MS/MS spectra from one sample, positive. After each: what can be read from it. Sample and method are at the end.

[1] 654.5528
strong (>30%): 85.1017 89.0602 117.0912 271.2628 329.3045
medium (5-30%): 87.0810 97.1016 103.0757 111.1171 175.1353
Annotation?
The ion is C35H76NO9+. Confidence 0.93. Retention 6.3 min.
Peak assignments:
- 329.3045 C20H41O3+
- 271.2628 C17H35O2+
- 175.1353 C12H17N+•
- 117.0912 C6H13O2+
- 111.1171 C8H15+
- 103.0757 C5H11O2+
- 97.1016 C7H13+
- 87.0810 C5H11O+
- 85.1017 C6H13+

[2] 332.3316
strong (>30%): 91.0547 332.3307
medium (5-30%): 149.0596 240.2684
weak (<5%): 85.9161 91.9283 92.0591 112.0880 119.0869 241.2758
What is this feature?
The ion is C23H42N+. Confidence 1.00. Retention 7.0 min.
Peak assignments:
- 332.3307 C23H42N+ precursor
- 240.2684 C16H34N+ (C7H8 lost)
- 91.0547 C7H7+

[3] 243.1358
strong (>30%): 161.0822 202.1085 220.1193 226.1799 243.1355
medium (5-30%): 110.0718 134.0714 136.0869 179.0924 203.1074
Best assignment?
The ion is C12H15N6+. This ion alone may not settle the call. Confidence 0.97. Retention 6.8 min.
Peak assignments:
- 243.1355 C12H15N6+ precursor
- 202.1085 C10H12N5+ (C2H3N lost)
- 161.0822 C8H9N4+ (C4H6N2 lost)
- 136.0869 C7H10N3+
- 134.0714 C7H8N3+
- 110.0718 C5H8N3+

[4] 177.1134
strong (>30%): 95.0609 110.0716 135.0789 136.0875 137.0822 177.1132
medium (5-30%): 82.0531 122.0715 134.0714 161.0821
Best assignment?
The ion is C9H13N4+. Confidence 0.99. Retention 6.8 min.
Peak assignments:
- 177.1132 C9H13N4+ precursor
- 161.0821 C8H9N4+ (CH4 lost)
- 137.0822 C6H9N4+ (C3H4 lost)
- 136.0875 C7H10N3+ (C2H3N lost)
- 135.0789 C7H9N3+•
- 134.0714 C7H8N3+ (C2H5N lost)
- 122.0715 C6H8N3+ (C3H5N lost)
- 110.0716 C5H8N3+ (C4H5N lost)
- 95.0609 C5H7N2+ (C4H6N2 lost)

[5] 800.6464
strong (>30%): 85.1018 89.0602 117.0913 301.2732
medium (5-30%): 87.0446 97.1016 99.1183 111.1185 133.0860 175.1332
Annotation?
Ion C42H90NO12+, likely [M+NH4]+ of C42H86O12; structure open. Confidence 0.91. Retention 6.3 min.
Chance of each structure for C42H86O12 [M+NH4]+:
- 25% CCCCCCCCCCCCCCOCC(C)OCC(C)OCC(C)OCC(C)OCC(C)OCC(C)OCCOCCOCCOCCOCCO
- 75% none of these
Peak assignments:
- 301.2732 C18H37O3+
- 175.1332 C9H19O3+
- 117.0913 C6H13O2+
- 97.1016 C7H13+
- 87.0446 C4H7O2+
- 85.1018 C6H13+

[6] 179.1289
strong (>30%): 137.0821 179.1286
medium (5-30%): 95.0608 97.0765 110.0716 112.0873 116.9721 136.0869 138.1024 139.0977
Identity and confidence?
The ion is C9H15N4+. Confidence 1.00. Retention 7.3 min.
Peak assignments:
- 179.1286 C9H15N4+ precursor
- 139.0977 C6H11N4+ (C3H4 lost)
- 138.1024 C7H12N3+ (C2H3N lost)
- 137.0821 C6H9N4+ (C3H6 lost)
- 136.0869 C7H10N3+ (C2H5N lost)
- 112.0873 C5H10N3+ (C4H5N lost)
- 110.0716 C5H8N3+ (C4H7N lost)
- 97.0765 C5H9N2+ (C4H6N2 lost)
- 95.0608 C5H7N2+ (C4H8N2 lost)

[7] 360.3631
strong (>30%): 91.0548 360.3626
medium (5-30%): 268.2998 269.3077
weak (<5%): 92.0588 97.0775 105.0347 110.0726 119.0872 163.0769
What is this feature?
[M]+ of C25H46N: Cetalkonium, CCCCCCCCCCCCCCCC[N+](C)(C)Cc1ccccc1, or an isomer much like it. Class: Benzene and substituted derivatives. Confidence 0.95. Retention 7.7 min.
Chance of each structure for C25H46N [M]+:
- 95% Cetalkonium, CCCCCCCCCCCCCCCC[N+](C)(C)Cc1ccccc1
- 5% none of these
Peak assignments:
- 360.3626 C25H46N+ precursor
- 268.2998 C18H38N+ (C7H8 lost)
- 91.0548 C7H7+

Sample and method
Species named by the depositors: Homo sapiens
Mass spectrometer: Q Exactive
Preparation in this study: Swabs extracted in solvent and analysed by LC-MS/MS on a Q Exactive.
This injection: material: car surface swab
Data set: MS Group 3 through 3
Repository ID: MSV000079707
